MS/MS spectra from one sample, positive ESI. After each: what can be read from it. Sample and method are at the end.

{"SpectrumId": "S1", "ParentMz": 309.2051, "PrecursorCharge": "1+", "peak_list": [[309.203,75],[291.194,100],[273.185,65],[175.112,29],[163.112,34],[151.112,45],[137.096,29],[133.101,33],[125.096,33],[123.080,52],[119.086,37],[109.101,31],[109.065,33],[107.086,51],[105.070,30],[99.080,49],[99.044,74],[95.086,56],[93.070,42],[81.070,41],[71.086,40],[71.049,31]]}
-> Unknown. RT = 3.8 min

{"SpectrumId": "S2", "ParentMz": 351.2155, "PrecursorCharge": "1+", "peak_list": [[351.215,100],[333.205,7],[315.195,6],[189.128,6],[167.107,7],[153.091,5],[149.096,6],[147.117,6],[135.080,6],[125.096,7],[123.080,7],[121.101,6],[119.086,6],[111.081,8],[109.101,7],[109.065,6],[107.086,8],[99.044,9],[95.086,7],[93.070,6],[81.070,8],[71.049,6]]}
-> Tentative composition C20H31O5+. RT = 3.8 min.
Fragment ions: 71.049 C4H7O+ | 81.070 C6H9+ | 93.070 C7H9+ | 95.086 C7H11+ | 99.044 C5H7O2+ | 107.086 C8H11+ | 109.065 C7H9O+ | 109.101 C8H13+ | 111.081 C7H11O+ | 119.086 C9H11+ | 147.117 C11H15+ | 149.096 C10H13O+ | 153.091 C9H13O2+ | 167.107 C10H15O2+ | 189.128 C13H17O+ | 315.195 C20H27O3+ (loss of 2 H2O) | 333.205 C20H29O4+ (loss of H2O) | 351.215 C20H31O5+ (precursor)

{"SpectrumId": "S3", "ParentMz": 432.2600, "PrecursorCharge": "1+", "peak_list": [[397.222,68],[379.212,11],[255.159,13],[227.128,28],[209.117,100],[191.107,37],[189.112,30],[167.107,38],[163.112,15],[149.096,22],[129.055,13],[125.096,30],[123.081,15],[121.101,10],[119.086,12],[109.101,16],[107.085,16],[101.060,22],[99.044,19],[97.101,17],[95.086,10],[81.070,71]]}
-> Ion C21H38NO8+, likely [M+NH4]+ of C21H34O8; structure open. RT = 3.8 min.
Fragment ions: 81.070 C6H9+ | 95.086 C7H11+ | 97.101 C7H13+ | 99.044 C5H7O2+ | 101.060 C5H9O2+ | 107.085 C8H11+ | 109.101 C8H13+ | 119.086 C9H11+ | 129.055 C6H9O3+ | 149.096 C10H13O+ | 163.112 C11H15O+ | 167.107 C10H15O2+ | 189.112 C9H17O4+ | 191.107 C12H15O2+ | 209.117 C12H17O3+ | 227.128 C12H19O4+ | 255.159 C14H23O4+ | 379.212 C21H31O6+ (loss of 2 H2O + NH3) | 397.222 C21H33O7+ (loss of H2O + NH3)

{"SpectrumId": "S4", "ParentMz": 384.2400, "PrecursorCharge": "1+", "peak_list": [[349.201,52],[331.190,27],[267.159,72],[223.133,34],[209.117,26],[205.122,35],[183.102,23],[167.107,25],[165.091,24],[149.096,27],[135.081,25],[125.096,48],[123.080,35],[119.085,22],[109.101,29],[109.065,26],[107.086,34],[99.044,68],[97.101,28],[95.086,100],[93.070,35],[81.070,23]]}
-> Ion C20H34NO6+, likely [M+NH4]+ of C20H30O6; structure open. RT = 3.9 min.
Fragment ions: 81.070 C6H9+ | 93.070 C7H9+ | 95.086 C7H11+ | 97.101 C7H13+ | 99.044 C5H7O2+ | 107.086 C8H11+ | 109.065 C7H9O+ | 109.101 C8H13+ | 119.085 C9H11+ | 149.096 C10H13O+ | 165.091 C10H13O2+ | 167.107 C10H15O2+ | 183.102 C10H15O3+ | 205.122 C13H17O2+ | 209.117 C12H17O3+ | 223.133 C13H19O3+ | 267.159 C15H23O4+ | 331.190 C20H27O4+ (loss of 2 H2O + NH3) | 349.201 C20H29O5+ (loss of H2O + NH3)

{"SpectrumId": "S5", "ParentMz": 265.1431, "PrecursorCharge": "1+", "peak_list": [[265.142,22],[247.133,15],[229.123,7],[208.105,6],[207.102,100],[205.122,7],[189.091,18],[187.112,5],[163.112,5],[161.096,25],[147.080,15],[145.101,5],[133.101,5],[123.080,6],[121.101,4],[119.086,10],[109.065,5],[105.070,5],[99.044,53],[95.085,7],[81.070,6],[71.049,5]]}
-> The ion is C15H21O4+. RT = 3.9 min.
Fragment ions: 71.049 C4H7O+ | 81.070 C6H9+ | 95.085 C7H11+ | 99.044 C5H7O2+ | 105.070 C8H9+ | 109.065 C7H9O+ | 119.086 C9H11+ | 145.101 C11H13+ | 147.080 C10H11O+ | 161.096 C11H13O+ | 163.112 C11H15O+ | 187.112 C13H15O+ (loss of C2H6O3) | 189.091 C12H13O2+ (loss of C3H8O2) | 205.122 C13H17O2+ (loss of C2H4O2) | 207.102 C12H15O3+ (loss of C3H6O) | 229.123 C15H17O2+ (loss of 2 H2O) | 247.133 C15H19O3+ (loss of H2O) | 265.142 C15H21O4+ (precursor)

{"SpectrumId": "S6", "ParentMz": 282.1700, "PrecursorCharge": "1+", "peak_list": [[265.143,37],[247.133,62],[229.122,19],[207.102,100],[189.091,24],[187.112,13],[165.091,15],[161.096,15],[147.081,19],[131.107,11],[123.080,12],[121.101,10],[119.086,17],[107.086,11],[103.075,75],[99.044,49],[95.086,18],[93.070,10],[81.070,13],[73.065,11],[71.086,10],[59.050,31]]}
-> Ion C15H24NO4+, likely [M+NH4]+ of C15H20O4; structure open. RT = 3.9 min.
Fragment ions: 59.050 C3H7O+ | 71.086 C5H11+ | 73.065 C4H9O+ | 81.070 C6H9+ | 93.070 C7H9+ | 95.086 C7H11+ | 99.044 C5H7O2+ | 103.075 C5H11O2+ | 107.086 C8H11+ | 119.086 C9H11+ | 131.107 C7H15O2+ | 147.081 C10H11O+ | 161.096 C11H13O+ | 165.091 C10H13O2+ | 187.112 C13H15O+ (loss of C2H9NO3) | 189.091 C12H13O2+ (loss of C3H11NO2) | 207.102 C12H15O3+ (loss of C3H9NO) | 229.122 C15H17O2+ (loss of 2 H2O + NH3) | 247.133 C15H19O3+ (loss of H2O + NH3) | 265.143 C15H21O4+ (loss of NH3)

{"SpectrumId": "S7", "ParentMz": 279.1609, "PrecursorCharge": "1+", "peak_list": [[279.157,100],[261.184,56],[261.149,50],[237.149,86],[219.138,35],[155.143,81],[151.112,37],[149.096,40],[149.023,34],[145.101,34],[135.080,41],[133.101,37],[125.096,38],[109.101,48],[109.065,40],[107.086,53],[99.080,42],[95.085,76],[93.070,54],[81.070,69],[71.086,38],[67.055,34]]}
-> The ion is C16H23O4+. RT = 3.9 min.
Fragment ions: 67.055 C5H7+ | 71.086 C5H11+ | 81.070 C6H9+ | 93.070 C7H9+ | 95.085 C7H11+ | 99.080 C6H11O+ | 107.086 C8H11+ | 109.065 C7H9O+ | 109.101 C8H13+ | 145.101 C11H13+ | 149.023 C8H5O3+ | 149.096 C10H13O+ | 151.112 C10H15O+ | 155.143 C10H19O+ | 219.138 C14H19O2+ (loss of C2H4O2) | 237.149 C14H21O3+ (loss of C2H2O) | 261.149 C16H21O3+ (loss of H2O) | 279.157 C16H23O4+ (precursor)

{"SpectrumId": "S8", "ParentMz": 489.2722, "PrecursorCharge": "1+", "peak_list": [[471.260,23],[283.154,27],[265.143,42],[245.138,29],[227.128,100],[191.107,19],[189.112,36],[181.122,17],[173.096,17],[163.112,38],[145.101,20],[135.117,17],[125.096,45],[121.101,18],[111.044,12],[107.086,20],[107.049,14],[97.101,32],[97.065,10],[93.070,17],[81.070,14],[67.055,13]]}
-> The ion is C24H41O10+. RT = 3.9 min.
Fragment ions: 67.055 C5H7+ | 81.070 C6H9+ | 93.070 C7H9+ | 97.065 C6H9O+ | 97.101 C7H13+ | 107.049 C7H7O+ | 107.086 C8H11+ | 111.044 C6H7O2+ | 135.117 C10H15+ | 145.101 C11H13+ | 163.112 C11H15O+ | 173.096 C12H13O+ | 181.122 C11H17O2+ | 189.112 C9H17O4+ | 191.107 C12H15O2+ | 227.128 C12H19O4+ | 245.138 C12H21O5+ | 265.143 C15H21O4+ | 283.154 C15H23O5+ | 471.260 C24H39O9+ (loss of H2O)

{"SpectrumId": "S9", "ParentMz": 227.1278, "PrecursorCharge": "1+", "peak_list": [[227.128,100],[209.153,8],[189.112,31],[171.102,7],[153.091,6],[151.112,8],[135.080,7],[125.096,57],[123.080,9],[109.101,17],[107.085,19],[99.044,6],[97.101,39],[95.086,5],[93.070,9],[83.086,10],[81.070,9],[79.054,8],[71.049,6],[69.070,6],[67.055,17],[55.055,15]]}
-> The ion is C12H19O4+. RT = 3.9 min.
Fragment ions: 55.055 C4H7+ | 67.055 C5H7+ | 69.070 C5H9+ | 71.049 C4H7O+ | 79.054 C6H7+ | 81.070 C6H9+ | 83.086 C6H11+ | 93.070 C7H9+ | 95.086 C7H11+ | 97.101 C7H13+ | 99.044 C5H7O2+ | 107.085 C8H11+ | 109.101 C8H13+ | 151.112 C10H15O+ (loss of C2H4O3) | 153.091 C9H13O2+ (loss of C3H6O2) | 171.102 C9H15O3+ (loss of C3H4O) | 189.112 C9H17O4+ (loss of C3H2) | 227.128 C12H19O4+ (precursor)

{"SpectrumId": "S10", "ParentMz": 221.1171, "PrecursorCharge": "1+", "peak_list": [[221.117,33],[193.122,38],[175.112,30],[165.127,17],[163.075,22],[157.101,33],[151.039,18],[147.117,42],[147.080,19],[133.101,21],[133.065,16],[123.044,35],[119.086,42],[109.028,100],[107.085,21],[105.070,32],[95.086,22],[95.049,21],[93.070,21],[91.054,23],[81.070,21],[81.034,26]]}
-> The ion is C13H17O3+. RT = 3.9 min.
Fragment ions: 81.034 C5H5O+ | 81.070 C6H9+ | 91.054 C7H7+ | 93.070 C7H9+ | 95.049 C6H7O+ | 95.086 C7H11+ | 105.070 C8H9+ | 107.085 C8H11+ | 109.028 C6H5O2+ | 119.086 C9H11+ | 123.044 C7H7O2+ (loss of C6H10O) | 133.065 C9H9O+ (loss of C4H8O2) | 147.080 C10H11O+ (loss of C3H6O2) | 147.117 C11H15+ (loss of C2H2O3) | 151.039 C8H7O3+ (loss of C5H10) | 157.101 C12H13+ (loss of CH2O2 + H2O) | 163.075 C10H11O2+ (loss of C3H6O) | 165.127 C11H17O+ (loss of C2O2) | 175.112 C12H15O+ (loss of CH2O2) | 193.122 C12H17O2+ (loss of CO) | 221.117 C13H17O3+ (precursor)

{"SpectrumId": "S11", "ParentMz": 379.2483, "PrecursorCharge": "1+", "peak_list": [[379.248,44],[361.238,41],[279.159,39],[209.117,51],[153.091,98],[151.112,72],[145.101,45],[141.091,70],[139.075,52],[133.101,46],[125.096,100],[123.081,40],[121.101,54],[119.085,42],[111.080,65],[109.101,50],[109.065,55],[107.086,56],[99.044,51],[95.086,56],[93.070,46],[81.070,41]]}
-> Tentative composition C22H35O5+. RT = 3.9 min.
Fragment ions: 81.070 C6H9+ | 93.070 C7H9+ | 95.086 C7H11+ | 99.044 C5H7O2+ | 107.086 C8H11+ | 109.065 C7H9O+ | 109.101 C8H13+ | 111.080 C7H11O+ | 119.085 C9H11+ | 139.075 C8H11O2+ | 141.091 C8H13O2+ | 145.101 C11H13+ | 151.112 C10H15O+ | 153.091 C9H13O2+ | 209.117 C12H17O3+ | 279.159 C16H23O4+ | 361.238 C22H33O4+ (loss of H2O) | 379.248 C22H35O5+ (precursor)

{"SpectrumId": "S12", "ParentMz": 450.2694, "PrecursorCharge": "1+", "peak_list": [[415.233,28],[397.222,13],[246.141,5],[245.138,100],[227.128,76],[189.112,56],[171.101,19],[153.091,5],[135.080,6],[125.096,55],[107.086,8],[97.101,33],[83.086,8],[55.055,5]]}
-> Tentative composition C21H40NO9+. RT = 3.9 min.
Fragment ions: 55.055 C4H7+ | 83.086 C6H11+ | 97.101 C7H13+ | 107.086 C8H11+ | 153.091 C9H13O2+ | 171.101 C9H15O3+ | 189.112 C9H17O4+ | 227.128 C12H19O4+ | 245.138 C12H21O5+ | 397.222 C21H33O7+ (loss of 2 H2O + NH3) | 415.233 C21H35O8+ (loss of H2O + NH3)

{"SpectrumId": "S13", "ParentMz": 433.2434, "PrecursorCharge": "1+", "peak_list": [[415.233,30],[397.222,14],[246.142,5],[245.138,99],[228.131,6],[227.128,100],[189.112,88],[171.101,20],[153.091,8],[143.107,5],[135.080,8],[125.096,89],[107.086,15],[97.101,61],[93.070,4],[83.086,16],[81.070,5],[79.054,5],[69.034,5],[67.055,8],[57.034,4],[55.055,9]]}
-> Tentative composition C21H37O9+. RT = 4.0 min.
Fragment ions: 55.055 C4H7+ | 57.034 C3H5O+ | 67.055 C5H7+ | 69.034 C4H5O+ | 79.054 C6H7+ | 81.070 C6H9+ | 83.086 C6H11+ | 93.070 C7H9+ | 97.101 C7H13+ | 107.086 C8H11+ | 143.107 C8H15O2+ | 153.091 C9H13O2+ | 171.101 C9H15O3+ | 189.112 C9H17O4+ | 227.128 C12H19O4+ | 245.138 C12H21O5+ | 397.222 C21H33O7+ (loss of 2 H2O) | 415.233 C21H35O8+ (loss of H2O)

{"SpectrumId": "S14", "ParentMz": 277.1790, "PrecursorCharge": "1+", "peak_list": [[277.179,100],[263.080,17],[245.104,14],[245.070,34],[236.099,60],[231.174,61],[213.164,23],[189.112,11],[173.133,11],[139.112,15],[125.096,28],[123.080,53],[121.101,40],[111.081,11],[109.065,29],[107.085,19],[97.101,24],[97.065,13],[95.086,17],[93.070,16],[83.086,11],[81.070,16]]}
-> The ion is C17H25O3+. RT = 4.0 min.
Possible structures for C17H24O3 [M+H]+ (probability): 13-Keto-8(14)-Podocarpen-18-oic acid, CC1(C(=O)O)CCCC2(C)C3CCC(=O)C=C3CCC12: 0.44 | something else: 0.56
Fragment ions: 81.070 C6H9+ | 83.086 C6H11+ | 93.070 C7H9+ | 95.086 C7H11+ | 97.065 C6H9O+ | 97.101 C7H13+ | 107.085 C8H11+ | 109.065 C7H9O+ | 111.081 C7H11O+ | 139.112 C9H15O+ | 173.133 C13H17+ | 213.164 C16H21+ (loss of CH2O2 + H2O) | 231.174 C16H23O+ (loss of CH2O2) | 277.179 C17H25O3+ (precursor)

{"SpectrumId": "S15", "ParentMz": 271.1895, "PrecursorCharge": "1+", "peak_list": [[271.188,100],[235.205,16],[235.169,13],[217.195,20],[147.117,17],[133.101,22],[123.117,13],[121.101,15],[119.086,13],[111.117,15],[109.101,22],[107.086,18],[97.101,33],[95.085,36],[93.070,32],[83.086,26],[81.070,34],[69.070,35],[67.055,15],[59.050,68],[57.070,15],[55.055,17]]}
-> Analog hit: Nephrosteranic acid | CCCCCCCCCCCC1OC(=O)C(C)C1C(=O)O | [M+H]+ | delta -28.0313 | -C2H4. (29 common, 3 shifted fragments) Ion C15H27O4+, neutral C15H26O4. The formula is firmer than the structure. RT = 4.0 min.
Fragment ions: 55.055 C4H7+ | 57.070 C4H9+ | 67.055 C5H7+ | 69.070 C5H9+ | 81.070 C6H9+ | 83.086 C6H11+ | 93.070 C7H9+ | 95.085 C7H11+ | 97.101 C7H13+ | 107.086 C8H11+ | 109.101 C8H13+ | 119.086 C9H11+ | 123.117 C9H15+ | 147.117 C11H15+ | 235.169 C15H23O2+ (loss of 2 H2O) | 271.188 C15H27O4+ (precursor)

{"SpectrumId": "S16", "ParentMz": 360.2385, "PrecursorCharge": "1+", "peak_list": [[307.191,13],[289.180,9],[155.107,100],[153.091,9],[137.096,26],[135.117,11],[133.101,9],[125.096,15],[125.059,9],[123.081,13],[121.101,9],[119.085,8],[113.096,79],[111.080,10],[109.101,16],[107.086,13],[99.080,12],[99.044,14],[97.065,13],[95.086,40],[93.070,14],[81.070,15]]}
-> Ion C18H34NO6+, likely [M+NH4]+ of C18H30O6; structure open. RT = 4.0 min.
Fragment ions: 81.070 C6H9+ | 93.070 C7H9+ | 95.086 C7H11+ | 97.065 C6H9O+ | 99.044 C5H7O2+ | 99.080 C6H11O+ | 107.086 C8H11+ | 109.101 C8H13+ | 111.080 C7H11O+ | 113.096 C7H13O+ | 119.085 C9H11+ | 125.059 C7H9O2+ | 135.117 C10H15+ | 137.096 C9H13O+ | 153.091 C9H13O2+ | 155.107 C9H15O2+ | 289.180 C18H25O3+ (loss of H9NO3) | 307.191 C18H27O4+ (loss of 2 H2O + NH3)

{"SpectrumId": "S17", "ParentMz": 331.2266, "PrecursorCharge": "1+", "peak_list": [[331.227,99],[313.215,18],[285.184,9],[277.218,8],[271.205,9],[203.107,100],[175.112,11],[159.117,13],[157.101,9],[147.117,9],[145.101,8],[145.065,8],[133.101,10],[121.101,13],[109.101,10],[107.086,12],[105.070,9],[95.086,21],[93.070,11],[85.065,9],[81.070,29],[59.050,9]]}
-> The ion is C21H31O3+. RT = 4.0 min.
Fragment ions: 59.050 C3H7O+ | 81.070 C6H9+ | 85.065 C5H9O+ | 93.070 C7H9+ | 95.086 C7H11+ | 105.070 C8H9+ | 107.086 C8H11+ | 109.101 C8H13+ | 145.065 C10H9O+ | 145.101 C11H13+ | 147.117 C11H15+ | 157.101 C12H13+ | 159.117 C12H15+ | 175.112 C12H15O+ | 203.107 C13H15O2+ | 271.205 C19H27O+ (loss of C2H4O2) | 277.218 C18H29O2+ (loss of C3H2O) | 285.184 C19H25O2+ (loss of C2H6O) | 313.215 C21H29O2+ (loss of H2O) | 331.227 C21H31O3+ (precursor)

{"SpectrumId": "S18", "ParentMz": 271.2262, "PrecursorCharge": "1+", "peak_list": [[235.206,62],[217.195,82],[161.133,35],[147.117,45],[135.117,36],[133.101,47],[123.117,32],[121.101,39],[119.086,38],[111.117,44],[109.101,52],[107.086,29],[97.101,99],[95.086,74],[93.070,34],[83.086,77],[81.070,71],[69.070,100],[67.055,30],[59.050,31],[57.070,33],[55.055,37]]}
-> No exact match. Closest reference: 16-hydroxypalmitic acid, O=C(O)CCCCCCCCCCCCCCCO ([M+H]+ 273.2424), shifted by -2.0157 (-H2). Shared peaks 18, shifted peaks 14. So [M+H]+ of C16H30O3. Suggests two fewer hydrogens (one more ring or double bond). The link is tentative. RT = 4.0 min.
Fragment ions: 55.055 C4H7+ | 57.070 C4H9+ | 67.055 C5H7+ | 69.070 C5H9+ | 81.070 C6H9+ | 83.086 C6H11+ | 93.070 C7H9+ | 95.086 C7H11+ | 97.101 C7H13+ | 107.086 C8H11+ | 109.101 C8H13+ | 111.117 C8H15+ | 119.086 C9H11+ | 123.117 C9H15+ | 135.117 C10H15+ | 147.117 C11H15+ | 217.195 C16H25+ (loss of 3 H2O) | 235.206 C16H27O+ (loss of 2 H2O)

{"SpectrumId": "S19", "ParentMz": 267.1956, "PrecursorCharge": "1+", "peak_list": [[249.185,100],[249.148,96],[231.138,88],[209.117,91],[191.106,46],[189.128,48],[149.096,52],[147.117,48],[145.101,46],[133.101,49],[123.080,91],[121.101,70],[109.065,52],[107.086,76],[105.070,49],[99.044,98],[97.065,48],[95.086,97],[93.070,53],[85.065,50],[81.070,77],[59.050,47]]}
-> The ion is C16H27O3+. RT = 4.0 min.
Fragment ions: 59.050 C3H7O+ | 81.070 C6H9+ | 85.065 C5H9O+ | 93.070 C7H9+ | 95.086 C7H11+ | 97.065 C6H9O+ | 99.044 C5H7O2+ | 105.070 C8H9+ | 107.086 C8H11+ | 109.065 C7H9O+ | 145.101 C11H13+ | 147.117 C11H15+ | 149.096 C10H13O+ | 189.128 C13H17O+ (loss of C3H10O2) | 209.117 C12H17O3+ (loss of C4H10) | 249.185 C16H25O2+ (loss of H2O)

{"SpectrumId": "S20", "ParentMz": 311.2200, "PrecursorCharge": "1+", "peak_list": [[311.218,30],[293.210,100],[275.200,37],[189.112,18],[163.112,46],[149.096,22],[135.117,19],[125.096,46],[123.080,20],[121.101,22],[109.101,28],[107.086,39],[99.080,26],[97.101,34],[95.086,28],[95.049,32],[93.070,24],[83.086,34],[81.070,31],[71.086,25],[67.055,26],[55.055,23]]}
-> The ion is C18H31O4+. RT = 4.0 min.
Fragment ions: 55.055 C4H7+ | 67.055 C5H7+ | 71.086 C5H11+ | 81.070 C6H9+ | 83.086 C6H11+ | 93.070 C7H9+ | 95.049 C6H7O+ | 95.086 C7H11+ | 97.101 C7H13+ | 99.080 C6H11O+ | 107.086 C8H11+ | 109.101 C8H13+ | 135.117 C10H15+ | 149.096 C10H13O+ | 163.112 C11H15O+ | 189.112 C9H17O4+ | 275.200 C18H27O2+ (loss of 2 H2O) | 293.210 C18H29O3+ (loss of H2O) | 311.218 C18H31O4+ (precursor)

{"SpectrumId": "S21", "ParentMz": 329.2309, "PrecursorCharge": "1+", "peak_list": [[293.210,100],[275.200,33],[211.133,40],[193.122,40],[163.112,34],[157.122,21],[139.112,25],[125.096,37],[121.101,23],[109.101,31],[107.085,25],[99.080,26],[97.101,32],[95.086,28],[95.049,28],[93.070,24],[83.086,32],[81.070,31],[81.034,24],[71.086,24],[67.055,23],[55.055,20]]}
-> Ion C18H33O5+, likely [M+H]+ of C18H32O5; structure open. RT = 4.0 min.
Fragment ions: 55.055 C4H7+ | 67.055 C5H7+ | 71.086 C5H11+ | 81.034 C5H5O+ | 81.070 C6H9+ | 83.086 C6H11+ | 93.070 C7H9+ | 95.049 C6H7O+ | 95.086 C7H11+ | 97.101 C7H13+ | 99.080 C6H11O+ | 107.085 C8H11+ | 109.101 C8H13+ | 139.112 C9H15O+ | 157.122 C9H17O2+ | 163.112 C11H15O+ | 211.133 C12H19O3+ | 275.200 C18H27O2+ (loss of 3 H2O) | 293.210 C18H29O3+ (loss of 2 H2O)

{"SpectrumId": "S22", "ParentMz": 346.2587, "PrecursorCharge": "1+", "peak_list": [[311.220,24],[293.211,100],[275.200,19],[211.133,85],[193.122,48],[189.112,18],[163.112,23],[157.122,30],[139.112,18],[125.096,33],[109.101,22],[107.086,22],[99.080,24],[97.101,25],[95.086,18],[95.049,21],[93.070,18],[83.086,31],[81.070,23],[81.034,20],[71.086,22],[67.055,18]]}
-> Ion C18H36NO5+, likely [M+NH4]+ of C18H32O5; structure open. RT = 4.0 min.
Fragment ions: 67.055 C5H7+ | 71.086 C5H11+ | 81.034 C5H5O+ | 81.070 C6H9+ | 83.086 C6H11+ | 93.070 C7H9+ | 95.049 C6H7O+ | 95.086 C7H11+ | 97.101 C7H13+ | 99.080 C6H11O+ | 107.086 C8H11+ | 109.101 C8H13+ | 139.112 C9H15O+ | 157.122 C9H17O2+ | 163.112 C11H15O+ | 189.112 C9H17O4+ | 275.200 C18H27O2+ (loss of H9NO3) | 293.211 C18H29O3+ (loss of 2 H2O + NH3) | 311.220 C18H31O4+ (loss of H2O + NH3)

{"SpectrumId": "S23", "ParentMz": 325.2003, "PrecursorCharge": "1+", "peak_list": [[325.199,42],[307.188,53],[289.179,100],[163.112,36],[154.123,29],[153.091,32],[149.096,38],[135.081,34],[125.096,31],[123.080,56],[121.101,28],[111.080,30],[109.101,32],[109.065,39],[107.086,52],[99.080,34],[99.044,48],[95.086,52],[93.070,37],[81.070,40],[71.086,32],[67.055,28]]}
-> The ion is C18H29O5+. RT = 4.0 min.
Fragment ions: 67.055 C5H7+ | 71.086 C5H11+ | 81.070 C6H9+ | 93.070 C7H9+ | 95.086 C7H11+ | 99.044 C5H7O2+ | 99.080 C6H11O+ | 107.086 C8H11+ | 109.065 C7H9O+ | 109.101 C8H13+ | 111.080 C7H11O+ | 149.096 C10H13O+ | 153.091 C9H13O2+ | 163.112 C11H15O+ | 289.179 C18H25O3+ (loss of 2 H2O) | 325.199 C18H29O5+ (precursor)

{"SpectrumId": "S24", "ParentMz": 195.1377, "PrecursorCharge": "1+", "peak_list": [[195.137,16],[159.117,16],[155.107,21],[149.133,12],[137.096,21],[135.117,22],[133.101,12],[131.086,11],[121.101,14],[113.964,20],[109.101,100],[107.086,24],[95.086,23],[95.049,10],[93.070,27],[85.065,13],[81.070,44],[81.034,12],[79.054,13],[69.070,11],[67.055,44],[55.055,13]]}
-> The ion is C12H19O2+. RT = 4.0 min.
Fragment ions: 55.055 C4H7+ | 67.055 C5H7+ | 69.070 C5H9+ | 79.054 C6H7+ | 81.034 C5H5O+ | 81.070 C6H9+ | 85.065 C5H9O+ | 93.070 C7H9+ | 95.049 C6H7O+ | 95.086 C7H11+ | 107.086 C8H11+ (loss of C4H8O2) | 109.101 C8H13+ (loss of C4H6O2) | 131.086 C10H11+ (loss of C2H8O2) | 135.117 C10H15+ (loss of C2H4O2) | 137.096 C9H13O+ (loss of C3H6O) | 149.133 C11H17+ (loss of CH2O2) | 155.107 C9H15O2+ (loss of C3H4) | 159.117 C12H15+ (loss of 2 H2O) | 195.137 C12H19O2+ (precursor)

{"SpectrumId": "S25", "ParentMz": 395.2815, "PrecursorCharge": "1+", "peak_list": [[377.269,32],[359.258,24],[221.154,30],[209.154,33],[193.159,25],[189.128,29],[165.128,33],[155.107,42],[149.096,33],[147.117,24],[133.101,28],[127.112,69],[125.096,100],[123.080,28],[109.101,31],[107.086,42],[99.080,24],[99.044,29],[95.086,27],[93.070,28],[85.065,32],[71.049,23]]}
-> The ion is C23H39O5+. RT = 4.0 min.
Fragment ions: 71.049 C4H7O+ | 85.065 C5H9O+ | 93.070 C7H9+ | 95.086 C7H11+ | 99.044 C5H7O2+ | 99.080 C6H11O+ | 107.086 C8H11+ | 109.101 C8H13+ | 127.112 C8H15O+ | 147.117 C11H15+ | 149.096 C10H13O+ | 155.107 C9H15O2+ | 165.128 C11H17O+ | 189.128 C13H17O+ | 193.159 C13H21O+ | 209.154 C13H21O2+ | 221.154 C14H21O2+ | 359.258 C23H35O3+ (loss of 2 H2O) | 377.269 C23H37O4+ (loss of H2O)

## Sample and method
Sample origin: Homo sapiens
Acquired on: Q Exactive
Clinical group: healthy
Method: C18 positive ESI, Q Exactive
Extract: ethanol-water (9:1)
Material: anal region
Dataset: Amerindians UrbanizationGradient
